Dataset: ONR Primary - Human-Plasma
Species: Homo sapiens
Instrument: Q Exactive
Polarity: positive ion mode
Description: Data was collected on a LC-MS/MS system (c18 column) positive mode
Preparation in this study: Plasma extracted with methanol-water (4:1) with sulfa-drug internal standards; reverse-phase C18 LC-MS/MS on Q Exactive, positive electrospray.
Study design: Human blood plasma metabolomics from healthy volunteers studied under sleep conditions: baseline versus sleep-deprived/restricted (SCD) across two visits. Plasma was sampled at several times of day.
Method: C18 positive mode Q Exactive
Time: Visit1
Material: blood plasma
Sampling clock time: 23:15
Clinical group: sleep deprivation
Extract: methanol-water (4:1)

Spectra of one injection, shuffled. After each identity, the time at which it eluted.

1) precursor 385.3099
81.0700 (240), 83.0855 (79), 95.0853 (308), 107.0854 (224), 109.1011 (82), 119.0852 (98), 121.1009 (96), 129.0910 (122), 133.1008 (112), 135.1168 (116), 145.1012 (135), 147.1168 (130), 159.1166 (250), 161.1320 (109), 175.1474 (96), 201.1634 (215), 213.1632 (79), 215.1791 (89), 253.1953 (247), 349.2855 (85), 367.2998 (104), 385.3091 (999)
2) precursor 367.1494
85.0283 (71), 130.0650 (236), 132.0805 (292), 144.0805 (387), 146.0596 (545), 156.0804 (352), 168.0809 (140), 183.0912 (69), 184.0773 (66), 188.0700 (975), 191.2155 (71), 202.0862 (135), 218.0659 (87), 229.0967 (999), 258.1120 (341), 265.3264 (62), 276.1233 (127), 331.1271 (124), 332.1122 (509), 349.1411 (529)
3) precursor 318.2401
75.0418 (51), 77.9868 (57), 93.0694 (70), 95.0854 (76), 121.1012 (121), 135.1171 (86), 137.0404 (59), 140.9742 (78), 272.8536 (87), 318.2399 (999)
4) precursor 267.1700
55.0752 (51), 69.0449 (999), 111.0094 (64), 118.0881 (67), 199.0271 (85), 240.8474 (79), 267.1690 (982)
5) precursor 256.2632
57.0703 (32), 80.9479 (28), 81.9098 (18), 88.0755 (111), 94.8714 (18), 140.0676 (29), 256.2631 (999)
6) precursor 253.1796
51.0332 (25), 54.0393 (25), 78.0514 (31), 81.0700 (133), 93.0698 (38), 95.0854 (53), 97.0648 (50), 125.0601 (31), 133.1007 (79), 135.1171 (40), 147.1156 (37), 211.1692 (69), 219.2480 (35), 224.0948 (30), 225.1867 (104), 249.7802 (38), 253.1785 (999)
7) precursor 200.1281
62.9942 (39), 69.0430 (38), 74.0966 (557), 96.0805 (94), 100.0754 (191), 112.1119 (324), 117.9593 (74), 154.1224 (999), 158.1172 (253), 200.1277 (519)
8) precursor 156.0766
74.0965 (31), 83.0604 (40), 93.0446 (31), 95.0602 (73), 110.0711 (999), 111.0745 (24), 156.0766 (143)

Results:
1 (385.3099): The ion is C26H41O2+. Class: Steroids and steroid derivatives. (p = 1.00). Retention time: 4.4 min.
Fragment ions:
- 81.0700: C6H9+
- 83.0855: C6H11+
- 95.0853: C7H11+
- 107.0854: C8H11+
- 109.1011: C8H13+
- 119.0852: C9H11+
- 121.1009: C9H13+
- 129.0910: C7H13O2+
- 133.1008: C10H13+
- 135.1168: C10H15+
- 145.1012: C11H13+
- 147.1168: C11H15+
- 159.1166: C12H15+
- 161.1320: C12H17+
- 175.1474: C13H19+
- 201.1634: C15H21+
- 213.1632: C16H21+
- 215.1791: C16H23+
- 253.1953: C19H25+
- 367.2998: C26H39O+ loss of H2O
- 385.3091: C26H41O2+ (precursor)
2 (367.1494): Tentative: 1-beta-D-Glucopyranosyl-L-tryptophan (C17H22N2O7, [M+H]+), NC(Cc1cn(C2OC(CO)C(O)C(O)C2O)c2ccccc12)C(=O)O, or a close isomer. Retention time: 0.8 min.
Fragment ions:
- 85.0283: C4H5O2+
- 130.0650: C9H8N+
- 132.0805: C9H10N+
- 144.0805: C10H10N+
- 146.0596: C9H8NO+
- 156.0804: C11H10N+
- 168.0809: C12H10N+
- 183.0912: C12H11N2+
- 188.0700: C11H10NO2+
- 202.0862: C12H12NO2+
- 218.0659: C8H12NO6+
- 229.0967: C13H13N2O2+
- 258.1120: C15H16NO3+
- 276.1233: C15H18NO4+ loss of C2H5NO3
- 332.1122: C17H18NO6+ loss of H2O + NH3
3 (318.2401): The ion is C18H33NNaO2+. Another ion of the same compound would help confirm this. (p = 0.97). Retention time: 6.2 min.
Fragment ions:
- 93.0694: C7H9+
- 95.0854: C7H11+
- 121.1012: C9H13+
- 135.1171: C10H15+
- 318.2399: C18H33NNaO2+ (precursor)
4 (267.1700): C14H23N2O3+; most likely C14H22N2O3 as [M+H]+. No structure assigned. (p = 0.91). Retention time: 2.3 min.
Fragment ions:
- 69.0449: C3H5N2+
- 267.1690: C14H23N2O3+ (precursor)
5 (256.2632): C16H34NO+; most likely C16H33NO as [M+H]+. No structure assigned. (p = 0.95). Retention time: 7.6 min.
Fragment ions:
- 57.0703: C4H9+
- 88.0755: C4H10NO+
- 256.2631: C16H34NO+ (precursor)
Candidates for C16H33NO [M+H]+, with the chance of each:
- 4-Dodecylmorpholine, CCCCCCCCCCCCN1CCOCC1 (43%)
- Palmitamide, CCCCCCCCCCCCCCCC(N)=O (5%)
- something else (52%)
6 (253.1796): The ion is C15H25O3+. (p = 0.94). Retention time: 4.6 min.
Fragment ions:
- 81.0700: C6H9+
- 93.0698: C7H9+
- 95.0854: C7H11+
- 97.0648: C6H9O+
- 125.0601: C7H9O2+
- 133.1007: C10H13+
- 135.1171: C10H15+
- 211.1692: C13H23O2+ loss of C2H2O
- 253.1785: C15H25O3+ (precursor)
7 (200.1281): C10H18NO3+; most likely C10H17NO3 as [M+H]+. No structure assigned. Class: Carboxylic acids and derivatives. (p = 0.96). Retention time: 3.3 min.
Fragment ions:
- 74.0966: C4H12N+
- 96.0805: C6H10N+
- 100.0754: C5H10NO+
- 112.1119: C7H14N+ loss of C3H4O3
- 154.1224: C9H16NO+ loss of CH2O2
- 158.1172: C8H16NO2+ loss of C2H2O
- 200.1277: C10H18NO3+ (precursor)
Candidates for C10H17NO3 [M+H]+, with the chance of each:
- CC(=O)CC(C)=NC(C(=O)O)C(C)C (in silico) (15%)
- something else (85%)
8 (156.0766): The ion is C6H10N3O2+. Class: Carboxylic acids and derivatives. Retention time: 0.3 min.
Fragment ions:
- 95.0602: C5H7N2+ loss of CH3NO2
- 110.0711: C5H8N3+ loss of CH2O2
- 156.0766: C6H10N3O2+ (precursor)
